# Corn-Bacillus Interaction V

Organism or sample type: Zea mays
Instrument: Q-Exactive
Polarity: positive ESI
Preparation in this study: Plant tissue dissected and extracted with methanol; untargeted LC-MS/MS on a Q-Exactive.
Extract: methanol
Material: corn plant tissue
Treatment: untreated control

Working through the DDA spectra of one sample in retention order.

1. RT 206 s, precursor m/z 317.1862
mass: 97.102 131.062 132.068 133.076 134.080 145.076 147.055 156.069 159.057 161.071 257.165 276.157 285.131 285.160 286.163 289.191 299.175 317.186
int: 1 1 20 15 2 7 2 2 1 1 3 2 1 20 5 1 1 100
ion: [C7H13+] - [C8H8N2+•] [C8H9N2+] - [C9H9N2+] [C8H7N2O+] - - [C9H9N2O+] [C16H21N2O+ loss of C2H4O2] - - [C17H21N2O2+ loss of CH4O] - [C17H25N2O2+ loss of CO] [C18H23N2O2+ loss of H2O] [C18H25N2O3+ precursor]
Assignment: Ion C18H25N2O3+, likely [M+H]+ of C18H24N2O3; structure open.
Structure candidates for C18H24N2O3 [M+H]+, most likely first: 46% Amquinate, CCCc1cc2c(O)c(C(=O)OC)cnc2cc1N(CC)CC; 54% other

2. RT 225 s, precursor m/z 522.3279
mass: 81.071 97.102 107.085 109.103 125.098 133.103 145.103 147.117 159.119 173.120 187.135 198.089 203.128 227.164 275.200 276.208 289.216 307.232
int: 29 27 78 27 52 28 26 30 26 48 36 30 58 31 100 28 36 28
ion: [C6H9+] - [C8H11+] - - - - [C11H15+] - [C12H15N+•] [C13H17N+•] [C10H14O4+•] [C10H19O4+] [C13H23O3+] [C18H27O2+] [C18H28O2+•] - -
Assignment: Composition C25H48NO10+; not identified further.

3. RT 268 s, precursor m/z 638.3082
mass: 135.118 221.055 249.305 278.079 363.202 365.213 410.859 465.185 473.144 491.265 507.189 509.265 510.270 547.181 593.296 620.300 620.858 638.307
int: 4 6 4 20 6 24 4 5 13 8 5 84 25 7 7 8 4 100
ion: [C7H16FO+] - - - - - - - [C20H20FN7O6+•] - - - - - - [C32H39FN7O5+ loss of H2O] - [C32H41FN7O6+ precursor]
Assignment: C32H41FN7O6+ fits the precursor and fragments; [M+H]+ of C32H40FN7O6. Structure not assigned.

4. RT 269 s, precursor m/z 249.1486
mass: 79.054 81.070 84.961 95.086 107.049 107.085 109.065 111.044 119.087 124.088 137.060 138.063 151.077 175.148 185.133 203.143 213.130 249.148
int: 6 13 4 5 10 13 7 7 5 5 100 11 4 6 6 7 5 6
ion: [C6H7+] [C6H9+] - [C7H11+] [C7H7O+] [C8H11+] [C7H9O+] [C6H7O2+] - - [C8H9O2+] - - [C13H19+ loss of C2H2O3] [C14H17+ loss of CH2O2 + H2O] [C14H19O+ loss of CH2O2] - [C15H21O3+ precursor]
Assignment: Composition C15H21O3+; not identified further.

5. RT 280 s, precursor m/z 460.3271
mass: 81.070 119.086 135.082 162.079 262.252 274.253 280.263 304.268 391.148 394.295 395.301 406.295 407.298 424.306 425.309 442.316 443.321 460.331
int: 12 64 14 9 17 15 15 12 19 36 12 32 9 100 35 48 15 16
ion: [C6H9+] [C9H11+] - - [C18H32N+] - [C18H34NO+] - - [C23H40NO4+ loss of CH6O3] - [C24H40NO4+ loss of 3 H2O] - [C24H42NO5+ loss of 2 H2O] - [C24H44NO6+ loss of H2O] - [C24H46NO7+ precursor]
Assignment: Composition C24H46NO7+; not identified further.

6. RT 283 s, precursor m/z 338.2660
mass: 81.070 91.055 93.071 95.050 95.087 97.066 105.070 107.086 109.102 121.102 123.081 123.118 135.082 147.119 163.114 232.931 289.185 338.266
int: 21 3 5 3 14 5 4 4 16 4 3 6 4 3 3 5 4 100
ion: [C6H9+] [C7H7+] [C7H9+] - [C7H11+] [C6H9O+] [C8H9+] [C8H11+] - [C9H13+] [C8H11O+] [C9H15+] - - - - - [C18H37NNaO3+ precursor]
Assignment: Composition C18H37NNaO3+; not identified further. This ion alone may not settle the call.

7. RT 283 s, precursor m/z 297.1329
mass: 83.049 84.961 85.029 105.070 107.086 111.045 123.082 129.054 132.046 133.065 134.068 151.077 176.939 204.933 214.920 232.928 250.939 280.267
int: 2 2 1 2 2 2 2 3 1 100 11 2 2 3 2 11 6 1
ion: - - - - - - - - - [C9H9O+] - - - - - - - -
Assignment: Ion C15H21O6+, likely [M+H]+ of C15H20O6; structure open.

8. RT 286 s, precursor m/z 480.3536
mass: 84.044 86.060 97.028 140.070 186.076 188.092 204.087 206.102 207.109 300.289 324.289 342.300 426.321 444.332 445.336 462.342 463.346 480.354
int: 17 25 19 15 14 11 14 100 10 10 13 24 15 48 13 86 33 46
ion: [C4H6NO+] [C4H8NO+] [C5H5O2+] [C7H10NO2+] [C8H12NO4+] [C8H14NO4+] [C8H14NO5+] [C8H16NO5+] - [C18H38NO2+] - [C20H40NO3+] [C24H44NO5+ loss of 3 H2O] [C24H46NO6+ loss of 2 H2O] - [C24H48NO7+ loss of H2O] - [C24H50NO8+ precursor]
Assignment: Ion C24H50NO8+, likely [M+H]+ of C24H49NO8; structure open.
